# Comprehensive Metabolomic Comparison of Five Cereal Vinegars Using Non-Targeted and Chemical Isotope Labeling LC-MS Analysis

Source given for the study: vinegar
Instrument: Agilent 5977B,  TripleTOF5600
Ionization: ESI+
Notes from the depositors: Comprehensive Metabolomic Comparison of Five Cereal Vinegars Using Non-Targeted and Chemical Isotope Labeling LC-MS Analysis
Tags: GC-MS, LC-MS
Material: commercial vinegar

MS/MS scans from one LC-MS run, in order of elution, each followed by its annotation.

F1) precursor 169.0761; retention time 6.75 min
169.0761,100% = precursor;115.0552,68% = C9H7+;140.0499,16% = C10H6N+;142.0658,14% = C10H8N+;89.0402,12%;141.0568,9% = C10H7N+•;167.0603,6%;114.0470,4%;116.0499,3% = C8H6N+;113.0391,3% = C9H5+;65.0416,3%;63.0267,3%
Annotation?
Composition C11H9N2+; not identified further. Likely class: Indoles and derivatives. (p = 1.00)

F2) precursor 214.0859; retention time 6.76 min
167.0729,100% = C12H9N+•;168.0812,94% = C12H10N+;154.0643,42% = C11H8N+;166.0652,22% = C12H8N+;128.0499,9% = C9H6N+;169.0891,8%;140.0500,8% = C10H6N+;127.0517,7%;139.0539,6% = C11H7+;130.0659,5% = C9H8N+;115.0539,5% = C9H7+;141.0696,5% = C11H9+;196.0735,4%;144.0825,4%;143.0708,4%;155.0730,4%;214.0862,4% = precursor;172.0737,4%
What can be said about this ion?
Composition C13H12NO2+; not identified further. (p = 1.00)

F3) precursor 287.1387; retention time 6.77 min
269.1273,100% = C16H17N2O2+;206.0840,81% = C14H10N2+•;195.0923,76% = C13H11N2+;209.1040,61% = C11H15NO3+•;193.0776,51% = C13H9N2+;207.0902,47% = C14H11N2+;182.0818,37% = C9H12NO3+;205.0755,35% = C14H9N2+;181.0735,29% = C9H11NO3+•;251.0798,27%;251.1165,23% = C16H15N2O+;154.0640,18% = C11H8N+;223.0885,16%;219.0875,16% = C12H13NO3+•;169.0697,15%;208.1051,15%;168.0698,13%;233.1084,13% = C16H13N2+;72.0830,12%;183.0890,11% = C9H13NO3+•;208.0923,11%;128.0699,10% = C6H10NO2+;241.0980,9% = C14H13N2O2+;167.0625,9%;155.0652,9%;219.1031,9% = C13H15O3+;215.0805,8% = C12H11N2O2+;199.1105,8% = C14H15O+
Best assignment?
Formula C16H18N2O3 ([M+H]+), rings plus double bonds: 9. No structure assigned.

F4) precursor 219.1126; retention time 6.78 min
120.0810,100% = C8H10N+;103.0551,41% = C8H7+;146.0958,28% = C10H12N+;77.0406,21%;91.0561,21%;128.0591,20%;113.0327,14%;129.0690,10% = C10H9+;219.1116,10% = precursor;174.0935,10%;130.0641,9% = C9H8N+;191.1165,8% = C11H15N2O+;72.0472,7%;117.0588,5%;65.0411,5%;93.0717,5%;85.0411,5%;105.0692,4% = C8H9+;131.0518,3%;127.0535,3%
Best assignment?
Ion C12H15N2O2+, likely [M+H]+ of C12H14N2O2; structure open. (p = 0.95).
Structure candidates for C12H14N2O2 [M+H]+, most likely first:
  Cyclo(L-Phe-Ala), CC1NC(=O)C(Cc2ccccc2)NC1=O 35%
  other 65%

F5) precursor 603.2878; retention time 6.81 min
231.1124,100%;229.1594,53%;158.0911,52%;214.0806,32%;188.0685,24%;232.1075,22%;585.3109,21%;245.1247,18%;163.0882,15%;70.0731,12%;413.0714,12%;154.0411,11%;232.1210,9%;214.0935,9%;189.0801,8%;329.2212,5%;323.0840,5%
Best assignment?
Unassigned.

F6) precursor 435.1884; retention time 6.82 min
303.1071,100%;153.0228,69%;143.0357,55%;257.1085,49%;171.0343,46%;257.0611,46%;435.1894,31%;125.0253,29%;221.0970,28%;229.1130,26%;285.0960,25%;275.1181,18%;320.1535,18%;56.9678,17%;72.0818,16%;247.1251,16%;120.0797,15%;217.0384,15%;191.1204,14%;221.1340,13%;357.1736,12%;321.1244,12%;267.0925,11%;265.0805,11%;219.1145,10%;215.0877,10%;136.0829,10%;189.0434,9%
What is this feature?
Unassigned.

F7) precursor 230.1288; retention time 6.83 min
171.0918,100% = C11H11N2+;144.0806,60% = C10H10N+;156.0818,56% = C11H10N+;184.0744,44% = C12H10NO+;128.0628,42% = C10H8+•;129.0727,33%;154.0646,30% = C11H8N+;201.1004,16%;167.0755,14%;143.0742,14% = C10H9N+•;127.0558,13%;130.0677,10%;158.0962,10% = C11H12N+;212.1163,9%;118.0689,7%;157.0905,6%;155.0726,5%;89.0404,5%;168.0858,5%;153.0209,5%;169.0843,4%;168.0749,4%;117.0620,4%;115.0543,3%;142.0639,3%;105.0738,3%
Annotation?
Ion C13H16N3O+; neutral C13H15N3O, RDBE 8; structure open.

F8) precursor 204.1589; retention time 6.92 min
86.0976,100% = C5H12N+;73.0670,10%;55.0576,9%;132.1029,9% = C6H14NO2+;148.0728,8%;120.0810,6% = C8H10N+;188.1063,4%;101.0608,3%;174.0957,3%
Best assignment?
Ion C10H22NO3+, likely [M+H]+ of C10H21NO3; structure open. (p = 0.96)

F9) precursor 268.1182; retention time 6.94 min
137.0599,100% = C8H9O2+;122.0376,24%;94.0427,13%;179.0716,10% = C10H11O3+;91.0547,5% = C7H7+;66.0495,4%
Identity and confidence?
Composition C13H18NO5+; not identified further. (p = 1.00)

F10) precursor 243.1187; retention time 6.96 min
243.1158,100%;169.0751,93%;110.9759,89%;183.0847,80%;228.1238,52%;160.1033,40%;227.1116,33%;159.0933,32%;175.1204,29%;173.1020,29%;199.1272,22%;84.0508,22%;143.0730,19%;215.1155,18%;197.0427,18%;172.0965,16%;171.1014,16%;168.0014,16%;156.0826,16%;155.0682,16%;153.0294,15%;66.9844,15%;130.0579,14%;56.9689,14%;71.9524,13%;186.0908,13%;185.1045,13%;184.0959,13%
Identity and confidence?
No confident match or formula.

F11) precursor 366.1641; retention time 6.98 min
366.1606,100% = precursor;253.0796,61% = C9H14N2NaO5+;330.1868,15%;258.1327,12%;282.1744,7%;235.0676,7% = C9H12N2NaO4+;86.0968,7% = C5H12N+;193.0163,5%;154.0839,5% = C6H13NNaO2+;233.9812,5%;230.1288,4% = C13H16N3O+;348.1921,4%;191.0450,4% = C9H7N2O3+;174.1087,4%;154.0646,4% = C11H8N+;235.0802,3%;230.1390,3% = C11H20NO4+;156.0641,3% = C5H11NNaO3+;330.2192,3%;144.0885,3%;320.1595,3% = C14H23N3NaO4+;120.0830,2%;117.0694,2%;240.1303,2%;235.0943,2%;222.9559,2%;97.0318,2%;71.9309,2%
What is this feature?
Composition C15H25N3NaO6+; not identified further. This ion alone may not settle the call. (p = 0.98)

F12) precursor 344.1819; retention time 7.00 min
140.0698,100% = C7H10NO2+;86.0974,77% = C5H12N+;132.1016,57% = C6H14NO2+;185.0910,41% = C8H13N2O3+;74.0619,30%;84.0448,29% = C4H6NO+;167.0808,25% = C8H11N2O2+;112.0760,19% = C6H10NO+;139.0877,16% = C7H11N2O+;213.0844,14%;233.1469,14%;195.0738,10%;150.0546,9% = C8H8NO2+;280.1667,8% = C14H22N3O3+;56.0533,8%;122.0608,8% = C7H8NO+;168.0649,7% = C8H10NO3+;187.1440,7% = C9H19N2O2+;169.1347,6% = C9H17N2O+;215.1354,6%;326.1677,6%;344.1867,4%;144.0780,4%
Which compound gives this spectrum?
Composition C15H26N3O6+; not identified further. (p = 1.00)

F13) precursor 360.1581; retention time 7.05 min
183.1122,100% = C9H15N2O2+;150.0584,81% = C5H12NO2S+;133.0320,54% = C5H9O2S+;72.0825,53%;84.0453,31% = C4H6NO+;104.0528,28% = C4H10NS+;138.0895,18%;56.0524,17%;155.1193,11%;213.1212,9%;144.1001,9%;61.0140,9%;70.0679,7%;229.1392,7%;211.1051,7%;243.1547,7%;144.0795,6%;201.1294,6%;198.1335,6%;360.1630,6% = precursor;242.1545,5%;217.1310,4%;116.0707,4% = C5H10NO2+;86.0967,4% = C5H12N+;73.0850,4%;243.1410,4%;110.0961,3%;120.0791,3%
Annotation?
Composition C15H26N3O5S+; not identified further. (p = 0.98).
Structure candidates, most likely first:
  Glu-Val-Met, CSCCC(NC(=O)C(NC(=O)C(N)CCC(=O)O)C(C)C)C(=O)O as [M+H-H2O]+ 7%
  CSCCC(NC(=O)C(NC(=O)C1CCC(=O)N1)C(C)C)C(=O)O as [M+H]+ (in silico) 3%
  other 90%

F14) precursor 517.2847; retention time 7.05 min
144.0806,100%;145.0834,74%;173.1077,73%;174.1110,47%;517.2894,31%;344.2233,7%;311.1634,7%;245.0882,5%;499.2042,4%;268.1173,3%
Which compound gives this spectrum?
No annotation.

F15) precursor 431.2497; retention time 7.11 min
261.1478,100% = C16H21O3+;86.0970,98% = C5H12N+;143.1181,55% = C7H15N2O+;171.1123,48% = C8H15N2O2+;144.0791,27%;148.0620,26% = C8H8N2O+•;284.1875,19% = C15H26NO4+;173.1056,19%;284.2069,15%;185.1688,11%;84.0448,10% = C4H6NO+;413.2481,9%;253.0524,9%;69.0734,8%;239.1760,8% = C13H23N2O2+;395.2229,7%;171.0867,7% = C6H11N4O2+;343.0865,6%;171.0700,6%;299.1250,6% = C13H19N2O6+;269.0922,6%;219.1299,5%;120.0836,5%;213.1464,5%;72.0836,5%;359.1409,4%;70.0662,4% = C4H8N+;98.0604,3%
Which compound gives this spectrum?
Ion C19H35N4O7+, likely [M+H]+ of C19H34N4O7; structure open. (p = 0.94).
Structure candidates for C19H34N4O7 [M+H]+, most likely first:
  CCC(C)C(NC(=O)CN)C(=O)NC(C(=O)NC(CCC(=O)O)C(=O)O)C(C)CC (in silico) 8%
  CCC(C)C(NC(=O)CN)C(=O)NC(CC(C)C)C(=O)NC(CCC(=O)O)C(=O)O (in silico) 4%
  CC(C)CC(N)C(=O)NCC(=O)NC(CC(C)C)C(=O)NC(CCC(=O)O)C(=O)O 4%
  other 84%

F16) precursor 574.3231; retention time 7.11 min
213.1231,100% = C10H17N2O3+;235.1449,15% = C13H19N2O2+;263.1387,15% = C14H19N2O3+;136.0776,12%;312.1961,8% = C20H26NO2+;70.0674,7%;362.2211,7%;116.0718,6% = C5H10NO2+;332.2240,5% = C20H30NO3+;215.1368,5%;197.1247,4% = C5H17N4O4+;219.1397,4% = C14H19O2+;169.1333,3%;402.2666,3%
Best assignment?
Ion C29H44N5O7+, likely [M+H]+ of C29H43N5O7; structure open. (p = 0.96)

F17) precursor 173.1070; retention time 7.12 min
144.0796,100% = C10H10N+;143.0727,72% = C10H9N+•;128.0496,30% = C9H6N+;115.0538,27% = C9H7+;77.0402,27%;127.0536,20% = C10H7+;117.0629,18%;142.0643,13% = C10H8N+;91.0553,11% = C7H7+;103.0543,9% = C8H7+;116.0600,5%;51.0268,5%;129.0583,5%;89.0396,5% = C7H5+;102.0458,4%
Annotation?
Composition C11H13N2+; not identified further. (p = 1.00) Possibly an in-source product of F15.

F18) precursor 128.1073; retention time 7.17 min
69.0704,100% = C5H9+;86.0960,89% = C5H12N+;56.0517,52%;57.0588,27%;70.0675,15%;98.0583,5%;60.0451,5% = C2H6NO+;58.0685,5%;55.9361,5%;55.0583,5%;67.0551,5% = C5H7+;74.0170,5%;67.0415,4%;86.0628,4%
Best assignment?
Composition C7H14NO+; not identified further. (p = 1.00)

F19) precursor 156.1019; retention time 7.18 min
86.0973,100% = C5H12N+;69.0717,33%;56.0535,13%;128.0640,13%;57.0581,9%;72.9391,8%;128.1054,6%;55.9379,5%;129.0667,4%;78.0361,4%;58.0682,3%
Best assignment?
Composition C8H14NO2+; not identified further. This ion alone may not settle the call. (p = 0.98)

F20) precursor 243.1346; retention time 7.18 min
84.0455,100% = C4H6NO+;86.0972,45% = C5H12N+;132.1025,20% = C6H14NO2+;197.1291,18% = C10H17N2O2+;56.0529,14%;141.0670,3%;129.0657,3% = C5H9N2O2+
What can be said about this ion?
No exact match. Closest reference: Pyroglutamylvaline, CC(C)C(NC(=O)C1CCC(=O)N1)C(=O)O ([M+H]+ 229.1183), shifted by +14.0157 (+CH2). Formula C11H18N2O4, [M+H]+. Suggests one more CH2 (methylated form or homolog). The link is tentative.

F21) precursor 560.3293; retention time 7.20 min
318.2013,100% = C14H28N3O5+;219.1346,59% = C9H19N2O4+;187.1084,50% = C8H15N2O3+;159.1140,21% = C7H15N2O2+;132.0995,16%;300.1899,12%;72.0832,11%;173.1296,9% = C8H17N2O2+;318.1232,6%;318.0928,5% = C11H16N3O8+;282.1668,4% = C10H24N3O6+;86.0986,4%;60.0457,4%;386.1777,4%;197.1242,3%;201.1277,3%
Identity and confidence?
Ion C25H46N5O9+, likely [M+H]+ of C25H45N5O9; structure open. (p = 0.96)

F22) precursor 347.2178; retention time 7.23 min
128.1070,100% = C7H14NO+;86.0977,77% = C5H12N+;174.1122,43% = C8H16NO3+;132.1020,29% = C6H14NO2+;156.1018,24% = C8H14NO2+;144.0800,10% = C10H10N+;145.0860,9% = C7H13O3+;69.0712,7%
What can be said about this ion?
Composition C16H31N2O6+; not identified further. Likely class: Carboxylic acids and derivatives. (p = 1.00).
Structure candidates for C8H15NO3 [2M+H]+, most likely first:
  N-acetyl-l-leucine, CC(=O)NC(CC(C)C)C(=O)O 30%
  N-Acetyl-allo-isoleucine, CCC(C)C(NC(C)=O)C(=O)O 5%
  N-acetyl-d-norleucine, CCCCC(NC(C)=O)C(=O)O 4%
  other 61%
